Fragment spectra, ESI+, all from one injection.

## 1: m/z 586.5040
79.9522|5%
89.0599|5%
133.0859|11%
218.7545|5%
369.2998|27% C22H41O4+
397.3310|86% C24H45O4+
425.3623|100% C26H49O4+
453.3922|5%
Annotation: C34H68NO6+; most likely C34H64O6 as [M+NH4]+. No structure assigned. Likely class: Glycerolipids. (p = 1.00). RT 8.0 min. Energy setting: 23.

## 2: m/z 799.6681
184.0732|100% C5H15NO4P+
185.0768|2%
757.5127|1%
781.6576|1%
799.6629|2% C46H92N2O6P+ precursor
Annotation: Lipid SM 41:2;O2 (C46H91N2O6P, [M+H]+); chains and positions are not fixed. (p = 0.97). RT 8.0 min. Energy setting: 23.

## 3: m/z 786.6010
184.0731|100% C5H15NO4P+
185.0767|2%
645.5710|2%
786.6001|20% C44H85NO8P+ precursor
Annotation: Composition C44H85NO8P+; not identified further. Likely class: Glycerophospholipids. (p = 0.96). RT 8.1 min. Energy setting: 23.

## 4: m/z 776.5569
120.9662|2%
145.9978|2%
164.0083|13%
184.0733|100% C5H15NO4P+
185.0769|4%
186.0775|1%
385.2736|3%
493.2698|2%
591.5322|2%
613.5559|3%
635.5342|7%
653.5458|2%
733.5142|47%
734.5184|2%
776.5560|49% C45H79NO7P+ precursor
Annotation: Precursor ion composition C45H79NO7P+; no structure assigned. RT 8.1 min. Energy setting: 23.

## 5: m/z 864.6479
184.0732|100% C5H15NO4P+
185.0771|1%
207.9983|6%
657.5811|1%
679.5627|2%
777.5384|1%
796.5853|1%
864.6488|23% C50H91NO8P+ precursor
Annotation: [M+H]+ of PC 42:5, C50H90NO8P (rule-based lipid annotation). Sum composition; the individual chains are not resolved. RT 8.1 min. Energy setting: 23.

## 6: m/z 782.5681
85.1009|1%
86.0964|6% C5H12N+
102.1275|1%
146.9818|9% C2H5NaO4P+
164.0084|7% C2H8NNaO4P+
172.1616|1%
184.0733|74%
391.3190|1%
392.3233|2%
393.3294|1%
531.1947|1%
577.5160|7% C35H70NaO4+
599.4998|28% C37H68NaO4+
619.5626|2%
641.5436|8%
723.4903|52%
739.5235|8% C40H77NaO8P+
782.5640|100% C42H82NNaO8P+ precursor
Annotation: Composition C42H82NNaO8P+; not identified further. Likely class: Glycerophospholipids. (p = 0.97). RT 8.1 min. Energy setting: 23.

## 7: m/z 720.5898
184.0732|100% C5H15NO4P+
185.0769|2%
579.5347|1%
720.5921|19% C40H83NO7P+ precursor
Annotation: Composition C40H83NO7P+; not identified further. Likely class: Glycerophospholipids. (p = 0.99). RT 8.1 min. Energy setting: 23.

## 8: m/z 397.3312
57.0698|7% C4H9+
67.0541|2% C5H7+
71.0855|3% C5H11+
81.0698|8% C6H9+
85.1011|2% C6H13+
95.0854|3% C7H11+
99.0804|2% C6H11O+
109.1011|2% C8H13+
127.1116|12% C8H15O+
137.1326|2% C10H17+
149.8998|1%
155.1429|10% C10H19O+
225.1846|1% C14H25O2+
380.3516|1%
397.3309|100% C24H45O4+ precursor
Annotation: Composition C24H45O4+; not identified further. Likely class: Fatty Acyls. May be an in-source fragment. (p = 0.99). RT 8.1 min. Energy setting: 23.

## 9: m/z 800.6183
184.0731|100% C5H15NO4P+
185.0769|9%
659.5897|1%
757.5128|1%
800.6174|2% C45H87NO8P+ precursor
Annotation: C45H87NO8P+; most likely C45H86NO8P as [M+H]+. No structure assigned. Likely class: Glycerophospholipids. (p = 0.96). RT 8.1 min. Energy setting: 23.

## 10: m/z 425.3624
57.0699|4% C4H9+
60.0592|1%
67.0542|2% C5H7+
71.0855|3% C5H11+
81.0698|8% C6H9+
83.0858|1% C6H11+
85.1011|2% C6H13+
95.0854|3% C7H11+
99.0804|2% C6H11O+
109.1004|2% C8H13+
113.0390|1% C9H5+
127.1116|4% C8H15O+
137.1323|1% C10H17+
155.1432|10% C10H19O+
183.1743|4% C12H23O+
199.1975|1%
425.3622|100% C26H49O4+ precursor
Annotation: Composition C26H49O4+; not identified further. May be an in-source fragment. (p = 1.00). RT 8.2 min. Energy setting: 23.

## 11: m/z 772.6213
184.0732|100% C5H15NO4P+
341.3055|2%
631.5654|45% C41H75O4+
632.5693|2%
772.6221|20% C44H87NO7P+ precursor
Annotation: Lipid PC O-36:2 (C44H86NO7P, [M+H]+); chains and positions are not fixed. (p = 0.99). RT 8.2 min. Energy setting: 23.

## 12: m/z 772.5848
184.0732|100% C5H15NO4P+
631.5654|34% C41H75O4+
632.5696|2%
Annotation: Composition C43H83NO8P+; not identified further. Likely class: Glycerophospholipids. (p = 0.97). RT 8.2 min. Energy setting: 23.

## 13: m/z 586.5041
89.0597|17%
121.0614|8%
133.0862|16%
166.1542|8%
177.1122|13%
243.2334|10%
264.2688|65% C18H34N+
324.7392|8%
369.2999|19% C22H41O4+
397.3309|100% C24H45O4+
425.3623|93% C26H49O4+
446.7151|8%
Annotation: Composition C34H68NO6+; not identified further. Likely class: Glycerolipids. (p = 1.00). RT 8.2 min. Energy setting: 23.

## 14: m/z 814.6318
184.0732|100% C5H15NO4P+
185.0771|1%
814.6312|23% C46H89NO8P+ precursor
Annotation: C46H89NO8P+; most likely C46H88NO8P as [M+H]+. No structure assigned. Likely class: Glycerophospholipids. (p = 0.99). RT 8.2 min. Energy setting: 23.

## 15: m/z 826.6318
184.0732|100% C5H15NO4P+
185.0768|4%
767.4951|2%
767.5588|1%
808.6647|1%
826.6306|16% C47H89NO8P+ precursor
Annotation: Composition C47H89NO8P+; not identified further. Likely class: Glycerophospholipids. (p = 0.93). RT 8.2 min. Energy setting: 23.

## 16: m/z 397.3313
57.0699|8% C4H9+
67.0541|1% C5H7+
71.0855|3% C5H11+
81.0699|8% C6H9+
85.1012|2% C6H13+
95.0856|2% C7H11+
99.0805|3% C6H11O+
109.1011|2% C8H13+
116.8503|1%
127.1116|12% C8H15O+
134.1176|1%
137.1324|2% C10H17+
155.1430|11% C10H19O+
164.1805|1%
225.1849|1% C14H25O2+
340.2236|1%
345.1243|1%
397.3312|100% C24H45O4+ precursor
Annotation: Composition C24H45O4+; not identified further. Likely class: Fatty Acyls. (p = 0.99). RT 8.3 min. Energy setting: 23.

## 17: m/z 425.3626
57.0699|4% C4H9+
67.0542|1% C5H7+
71.0854|4% C5H11+
81.0698|9% C6H9+
83.0855|1% C6H11+
85.1011|3% C6H13+
95.0854|4% C7H11+
99.0804|2% C6H11O+
109.1009|1% C8H13+
127.1117|4% C8H15O+
137.1323|2% C10H17+
155.1430|12% C10H19O+
183.1743|3% C12H23O+
253.2161|1% C16H29O2+
425.3624|100% C26H49O4+ precursor
Annotation: Composition C26H49O4+; not identified further. May be an in-source fragment. (p = 1.00). RT 8.4 min. Energy setting: 23.

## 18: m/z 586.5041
89.0597|14%
133.0858|25%
177.1115|8%
268.7502|7%
279.2887|6%
369.3003|16% C22H41O4+
397.3309|79% C24H45O4+
425.3618|100% C26H49O4+
530.3740|9%
563.8236|8%
569.4280|11%
Annotation: Best ion formula, uncertain: C34H68NO6+. RT 8.4 min. Energy setting: 23.

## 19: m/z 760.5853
184.0732|100% C5H15NO4P+
299.0613|1%
760.5842|22% C42H83NO8P+ precursor
Annotation: C42H83NO8P+; most likely C42H82NO8P as [M+H]+. No structure assigned. Likely class: Glycerophospholipids. (p = 0.92). RT 8.4 min. Energy setting: 23.

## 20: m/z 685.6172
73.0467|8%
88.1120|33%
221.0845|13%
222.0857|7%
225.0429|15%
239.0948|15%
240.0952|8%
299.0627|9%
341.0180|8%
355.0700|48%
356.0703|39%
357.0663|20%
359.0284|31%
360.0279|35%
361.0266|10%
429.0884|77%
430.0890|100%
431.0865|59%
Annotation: No annotation. RT 8.4 min. Energy setting: 23.

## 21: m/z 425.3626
57.0699|73% C4H9+
71.0854|47% C5H11+
81.0698|94% C6H9+
82.0732|31%
83.0856|17% C6H11+
85.1011|28% C6H13+
95.0853|38% C7H11+
96.0889|12%
99.0804|31% C6H11O+
109.1011|19% C8H13+
127.1117|56% C8H15O+
128.1150|36%
155.1429|100% C10H19O+
156.1464|67%
183.1742|34% C12H23O+
184.1776|11%
417.3133|33%
417.8148|21%
Annotation: Composition C26H49O4+; not identified further. May be an in-source fragment. (p = 1.00). RT 8.4 min. Energy setting: 23.

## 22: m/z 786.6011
184.0732|100% C5H15NO4P+
185.0768|1%
606.6187|2%
624.6280|1%
786.5997|19% C44H85NO8P+ precursor
Annotation: Composition C44H85NO8P+; not identified further. Likely class: Glycerophospholipids. (p = 0.95). RT 8.4 min. Energy setting: 23.

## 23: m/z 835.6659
184.0732|1%
652.5999|26% C42H79NNaO2+
653.6028|1%
748.4942|2%
776.5927|100% C44H84NNaO6P+
777.5980|4%
835.6675|89% C47H93N2NaO6P+ precursor
Annotation: Lipid SM 42:2;O2 (C47H93N2O6P, [M+Na]+); chains and positions are not fixed. (p = 0.95). RT 8.5 min. Energy setting: 23.

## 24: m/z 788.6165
184.0732|100% C5H15NO4P+
185.0771|2%
603.5338|1%
788.6151|20% C44H87NO8P+ precursor
Annotation: Lipid PC 36:1 (C44H86NO8P, [M+H]+); chains and positions are not fixed. (p = 0.92). RT 8.5 min. Energy setting: 23.

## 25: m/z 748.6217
102.1273|1%
184.0732|100% C5H15NO4P+
185.0767|2%
385.2744|1%
748.6238|22% C42H87NO7P+ precursor
Annotation: Lipid PC O-34:0 (C42H86NO7P, [M+H]+); chains and positions are not fixed. (p = 0.92). RT 8.5 min. Energy setting: 23.

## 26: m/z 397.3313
57.0699|7% C4H9+
67.0541|1% C5H7+
71.0855|3% C5H11+
81.0699|10% C6H9+
85.1011|1% C6H13+
95.0855|3% C7H11+
99.0804|3% C6H11O+
109.1012|1% C8H13+
123.1552|1%
127.1117|12% C8H15O+
137.1322|1% C10H17+
155.1431|11% C10H19O+
397.3313|100% C24H45O4+ precursor
Annotation: Composition C24H45O4+; not identified further. Likely class: Fatty Acyls. May be an in-source fragment. (p = 0.99). RT 8.5 min. Energy setting: 23.

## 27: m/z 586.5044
89.0598|18%
133.0857|17%
176.1344|7%
262.2527|9% C18H32N+
369.3010|26%
371.3927|6%
397.3309|100% C24H45O4+
422.7996|8%
425.3623|78% C26H49O4+
487.7052|7%
569.4297|8%
Annotation: Best ion formula, uncertain: C34H68NO6+. RT 8.6 min. Energy setting: 23.

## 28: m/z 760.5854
184.0731|100% C5H15NO4P+
281.0516|1%
299.0616|5%
300.0621|2%
301.0591|2%
355.0696|1%
357.0678|1%
359.0285|1%
417.0332|2%
430.0893|1%
431.0861|2%
505.1057|3%
760.5839|24% C42H83NO8P+ precursor
Annotation: Level 3: PC 34:1 | C42H82NO8P | [M+H]+. Sum composition; the individual chains are not resolved. RT 8.6 min. Energy setting: 23.

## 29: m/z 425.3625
57.0699|5% C4H9+
67.0541|1% C5H7+
71.0855|4% C5H11+
81.0699|8% C6H9+
85.1011|2% C6H13+
95.0855|5% C7H11+
99.0804|2% C6H11O+
109.1012|2% C8H13+
127.1119|4% C8H15O+
136.8975|1%
137.1323|2% C10H17+
155.1430|11% C10H19O+
179.1174|1%
183.1745|4% C12H23O+
225.1854|1% C14H25O2+
395.2632|1%
425.3625|100% C26H49O4+ precursor
Annotation: Composition C26H49O4+; not identified further. May be an in-source fragment. (p = 1.00). RT 8.6 min. Energy setting: 23.

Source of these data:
Organism: Homo sapiens
Mass spectrometer: Thermo Orbitrap Exploris 240
Study design: Human fibroblasts were infected with HCMV or mock-infected and fed a deuterium-labeled LPC(17:0) tracer or ethanol vehicle. Lipids were extracted at 24, 48 and 72 hours post infection to measure PC synthesis via the Lands cycle.
This injection: treatment: HCMV infection (TB40/E-GFP); time: 24 hours post infection; material: cultured fibroblast cells; strain: HFF-hTERT fibroblasts
Title: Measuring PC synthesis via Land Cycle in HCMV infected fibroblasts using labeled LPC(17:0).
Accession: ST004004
